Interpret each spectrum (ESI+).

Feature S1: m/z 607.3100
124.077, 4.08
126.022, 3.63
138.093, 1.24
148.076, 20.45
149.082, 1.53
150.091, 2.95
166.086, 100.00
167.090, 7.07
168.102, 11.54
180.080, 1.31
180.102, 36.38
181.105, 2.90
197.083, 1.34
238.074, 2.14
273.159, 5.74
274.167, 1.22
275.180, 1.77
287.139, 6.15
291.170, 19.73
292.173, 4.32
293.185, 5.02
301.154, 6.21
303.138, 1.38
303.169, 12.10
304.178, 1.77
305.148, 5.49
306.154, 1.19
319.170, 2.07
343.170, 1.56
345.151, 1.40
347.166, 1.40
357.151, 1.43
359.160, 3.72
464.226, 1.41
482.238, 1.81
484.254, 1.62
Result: Likely formula C33H42N4O7 ([M+H]+, ion C33H43N4O7+). (p = 0.96). Retention time: 3.9 min.
Peak assignments: 303.169 = C17H23N2O3+ | 301.154 = C17H21N2O3+ | 293.185 = C16H25N2O3+ | 291.170 = C16H23N2O3+ | 287.139 = C16H19N2O3+ | 273.159 = C16H21N2O2+ | 180.102 = C10H14NO2+ | 168.102 = C9H14NO2+ | 166.086 = C9H12NO2+ | 148.076 = C9H10NO+

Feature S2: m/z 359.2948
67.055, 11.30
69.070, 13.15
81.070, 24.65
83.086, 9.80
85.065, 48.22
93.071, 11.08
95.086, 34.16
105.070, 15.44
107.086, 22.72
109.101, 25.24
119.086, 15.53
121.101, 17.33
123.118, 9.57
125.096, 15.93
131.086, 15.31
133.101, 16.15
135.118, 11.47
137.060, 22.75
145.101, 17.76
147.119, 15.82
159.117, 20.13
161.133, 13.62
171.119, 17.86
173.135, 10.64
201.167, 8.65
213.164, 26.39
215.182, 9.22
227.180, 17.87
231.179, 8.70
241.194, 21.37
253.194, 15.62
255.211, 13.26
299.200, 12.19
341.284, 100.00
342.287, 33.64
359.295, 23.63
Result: Ion formula C24H39O2+; adduct and structure open. (p = 1.00). Retention time: 3.9 min.
Peak assignments: 359.295 = C24H39O2+ precursor | 341.284 = C24H37O+ (H2O lost) | 255.211 = C19H27+ (C5H12O2 lost) | 241.194 = C18H25+ (C6H14O2 lost) | 227.180 = C17H23+ (C7H16O2 lost) | 213.164 = C16H21+ (C8H18O2 lost) | 161.133 = C12H17+ (C12H22O2 lost) | 159.117 = C12H15+ | 145.101 = C11H13+ | 137.060 = C8H9O2+ | 133.101 = C10H13+ | 131.086 = C10H11+ | 125.096 = C8H13O+ | 121.101 = C9H13+ | 119.086 = C9H11+ | 109.101 = C8H13+ | 107.086 = C8H11+ | 105.070 = C8H9+ | 95.086 = C7H11+ | 93.071 = C7H9+ | 85.065 = C5H9O+ | 83.086 = C6H11+ | 81.070 = C6H9+ | 69.070 = C5H9+ | 67.055 = C5H7+

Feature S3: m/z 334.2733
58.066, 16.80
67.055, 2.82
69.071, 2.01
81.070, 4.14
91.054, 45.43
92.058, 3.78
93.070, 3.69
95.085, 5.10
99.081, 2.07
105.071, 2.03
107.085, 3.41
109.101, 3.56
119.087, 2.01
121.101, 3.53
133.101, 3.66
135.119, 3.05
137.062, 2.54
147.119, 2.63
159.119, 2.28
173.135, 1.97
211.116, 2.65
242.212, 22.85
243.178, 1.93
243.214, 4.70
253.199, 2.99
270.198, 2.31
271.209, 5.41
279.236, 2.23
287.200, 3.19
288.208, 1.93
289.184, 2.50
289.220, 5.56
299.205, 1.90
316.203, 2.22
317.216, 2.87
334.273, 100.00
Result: Likely formula C21H36NO2 ([M]+, ion C21H36NO2+). Class: Benzene and substituted derivatives. (p = 0.92). Retention time: 3.9 min.
Peak assignments: 334.273 = C21H36NO2+ precursor | 242.212 = C14H28NO2+ (C7H8 lost) | 133.101 = C10H13+ | 121.101 = C9H13+ | 109.101 = C8H13+ | 107.085 = C8H11+ | 99.081 = C6H11O+ | 95.085 = C7H11+ | 93.070 = C7H9+ | 91.054 = C7H7+ | 81.070 = C6H9+ | 69.071 = C5H9+ | 67.055 = C5H7+ | 58.066 = C3H8N+
Candidates for C21H36NO2 [M]+, with the chance of each: C[N+](C)(CCCCCCCCCCCC(=O)O)Cc1ccccc1 (in silico) (0.22) | not listed (0.78)

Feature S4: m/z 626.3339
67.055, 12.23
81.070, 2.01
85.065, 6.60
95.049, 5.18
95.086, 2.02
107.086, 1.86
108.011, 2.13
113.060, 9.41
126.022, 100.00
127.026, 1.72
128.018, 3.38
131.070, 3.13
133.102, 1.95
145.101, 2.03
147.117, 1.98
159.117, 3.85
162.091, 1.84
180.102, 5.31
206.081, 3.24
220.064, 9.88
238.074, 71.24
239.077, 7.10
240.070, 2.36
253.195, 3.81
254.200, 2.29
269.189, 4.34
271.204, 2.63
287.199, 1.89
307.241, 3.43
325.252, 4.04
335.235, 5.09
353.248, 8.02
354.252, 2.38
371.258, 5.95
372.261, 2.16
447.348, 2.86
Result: No annotation. Retention time: 3.9 min.

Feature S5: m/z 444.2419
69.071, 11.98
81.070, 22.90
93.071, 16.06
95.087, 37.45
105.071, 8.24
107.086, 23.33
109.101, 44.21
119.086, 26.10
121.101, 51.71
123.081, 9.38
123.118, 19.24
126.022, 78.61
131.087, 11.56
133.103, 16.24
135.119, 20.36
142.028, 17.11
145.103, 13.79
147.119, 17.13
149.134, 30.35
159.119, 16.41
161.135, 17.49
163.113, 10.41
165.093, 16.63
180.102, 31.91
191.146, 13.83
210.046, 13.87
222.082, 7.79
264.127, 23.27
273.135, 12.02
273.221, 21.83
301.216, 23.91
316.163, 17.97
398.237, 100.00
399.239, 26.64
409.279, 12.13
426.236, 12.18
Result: Best ion formula, uncertain: C22H38NO6S+. (p = 0.70). Retention time: 3.9 min.
Peak assignments: 398.237 = C21H36NO4S+ (CH2O2 lost) | 301.216 = C20H29O2+ (C2H9NO4S lost) | 273.221 = C19H29O+ (C3H9NO5S lost) | 264.127 = C11H22NO4S+ (C11H16O2 lost) | 191.146 = C10H23OS+ | 180.102 = C10H14NO2+ | 163.113 = C11H15O+ | 126.022 = C2H8NO3S+ | 123.081 = C8H11O+ | 121.101 = C9H13+ | 119.086 = C9H11+ | 109.101 = C8H13+ | 107.086 = C8H11+ | 105.071 = C8H9+ | 95.087 = C7H11+ | 81.070 = C6H9+ | 69.071 = C5H9+

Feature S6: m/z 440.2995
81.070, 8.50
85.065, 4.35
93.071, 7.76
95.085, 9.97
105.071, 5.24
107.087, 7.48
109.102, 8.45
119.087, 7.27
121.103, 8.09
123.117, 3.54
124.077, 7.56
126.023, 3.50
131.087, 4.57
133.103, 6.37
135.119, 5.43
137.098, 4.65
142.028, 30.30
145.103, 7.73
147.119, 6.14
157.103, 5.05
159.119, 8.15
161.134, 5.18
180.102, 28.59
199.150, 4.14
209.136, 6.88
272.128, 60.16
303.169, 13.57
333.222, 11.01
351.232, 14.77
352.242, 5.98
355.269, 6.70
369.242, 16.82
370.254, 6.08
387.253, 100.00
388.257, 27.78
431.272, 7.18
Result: Ion formula C24H42NO6+; adduct and structure open. Class: Steroids and steroid derivatives. (p = 0.99). Retention time: 3.9 min.
Peak assignments: 387.253 = C24H35O4+ (2 H2O + NH3 lost) | 369.242 = C24H33O3+ (H9NO3 lost) | 351.232 = C24H31O2+ (H11NO4 lost) | 180.102 = C10H14NO2+ | 95.085 = C7H11+ | 93.071 = C7H9+ | 85.065 = C5H9O+ | 81.070 = C6H9+

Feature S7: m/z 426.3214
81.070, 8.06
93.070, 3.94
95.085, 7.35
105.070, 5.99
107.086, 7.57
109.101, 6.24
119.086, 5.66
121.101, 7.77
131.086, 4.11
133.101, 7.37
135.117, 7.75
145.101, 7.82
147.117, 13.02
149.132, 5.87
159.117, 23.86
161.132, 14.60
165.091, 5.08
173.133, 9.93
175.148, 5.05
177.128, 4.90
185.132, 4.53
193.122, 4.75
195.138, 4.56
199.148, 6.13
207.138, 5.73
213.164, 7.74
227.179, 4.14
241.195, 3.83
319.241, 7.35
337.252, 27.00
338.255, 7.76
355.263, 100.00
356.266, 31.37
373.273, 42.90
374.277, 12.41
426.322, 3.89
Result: cholic acid, CC(CCC(=O)O)C1CCC2C3C(O)CC4CC(O)CCC4(C)C3CC(O)C12C or a close isomer (C24H40O5, [M+NH4]+). (p = 0.97). Retention time: 3.9 min.
Peak assignments: 426.322 = C24H44NO5+ precursor | 373.273 = C24H37O3+ (2 H2O + NH3 lost) | 355.263 = C24H35O2+ (H9NO3 lost) | 337.252 = C24H33O+ (H11NO4 lost) | 227.179 = C17H23+ (C7H21NO5 lost) | 213.164 = C16H21+ | 207.138 = C13H19O2+ | 199.148 = C15H19+ | 195.138 = C12H19O2+ | 193.122 = C12H17O2+ | 185.132 = C14H17+ | 177.128 = C12H17O+ | 175.148 = C13H19+ | 173.133 = C13H17+ | 165.091 = C10H13O2+ | 161.132 = C12H17+ | 159.117 = C12H15+ | 149.132 = C11H17+ | 147.117 = C11H15+ | 145.101 = C11H13+ | 135.117 = C10H15+ | 133.101 = C10H13+ | 131.086 = C10H11+ | 121.101 = C9H13+ | 119.086 = C9H11+ | 109.101 = C8H13+ | 107.086 = C8H11+ | 105.070 = C8H9+ | 95.085 = C7H11+ | 81.070 = C6H9+
Candidates for C24H40O5 [M+NH4]+, with the chance of each: cholic acid, CC(CCC(=O)O)C1CCC2C3C(O)CC4CC(O)CCC4(C)C3CC(O)C12C (0.45) | Muricholic acid, CC(CCC(=O)O)C1CCC2C3C(O)C(O)C4CC(O)CCC4(C)C3CCC12C (0.10) | CC(CCC(=O)O)C1C(O)CC2C3C(O)CC4CCCCC4(C)C3CC(O)C21C (0.07) | CC(CCC(=O)O)C1CC(O)C2C3CCC4CC(O)CCC4(C)C3C(O)CC12C (0.05) | 1,3,12-Trihydroxycholan-24-oic acid, CC(CCC(=O)O)C1CCC2C3CCC4CC(O)CC(O)C4(C)C3CC(O)C12C (0.04) | not listed (0.29)

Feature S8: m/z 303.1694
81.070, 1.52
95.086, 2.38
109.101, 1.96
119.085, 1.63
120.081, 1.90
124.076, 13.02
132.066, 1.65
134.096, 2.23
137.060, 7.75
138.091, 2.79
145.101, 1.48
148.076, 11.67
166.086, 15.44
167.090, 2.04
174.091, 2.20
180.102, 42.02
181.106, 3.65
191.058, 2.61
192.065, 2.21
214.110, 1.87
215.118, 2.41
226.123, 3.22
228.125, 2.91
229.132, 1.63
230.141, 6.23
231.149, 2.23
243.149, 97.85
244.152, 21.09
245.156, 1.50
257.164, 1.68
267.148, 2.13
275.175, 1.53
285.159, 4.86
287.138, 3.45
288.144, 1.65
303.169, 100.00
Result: Likely formula C17H22N2O3 ([M+H]+, ion C17H23N2O3+). Class: Tetrapyrroles and derivatives. (p = 0.98). Retention time: 4.0 min.
Peak assignments: 303.169 = C17H23N2O3+ precursor | 285.159 = C17H21N2O2+ (H2O lost) | 243.149 = C15H19N2O+ (C2H4O2 lost) | 180.102 = C10H14NO2+ (C7H9NO lost) | 166.086 = C9H12NO2+ (C8H11NO lost) | 148.076 = C9H10NO+ (C8H13NO2 lost) | 137.060 = C8H9O2+ (C9H14N2O lost) | 124.076 = C7H10NO+ (C10H13NO2 lost)
Candidates for C17H22N2O3 [M+H]+, with the chance of each: CCC1=C(C)C(=O)NC1=Cc1[nH]c(C)c(CCC(=O)O)c1C (0.16) | not listed (0.84)

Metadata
Source: Mus musculus
Instrument: Q-Exactive
Preparation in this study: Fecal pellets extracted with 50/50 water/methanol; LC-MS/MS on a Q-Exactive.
Genotype: LDLR knockout
Setting: In chamber
Time: collection 6
Extract: 50/50 water/methanol
Material: feces
Cage: 1
Medium: high-fat diet
Latitude and longitude as deposited: 32.84 N, 117.26 W
Treatment: intermittent hypoxia (IHH)
Dose: 8 weeks
Data set: Mouse Fecal Metabolites
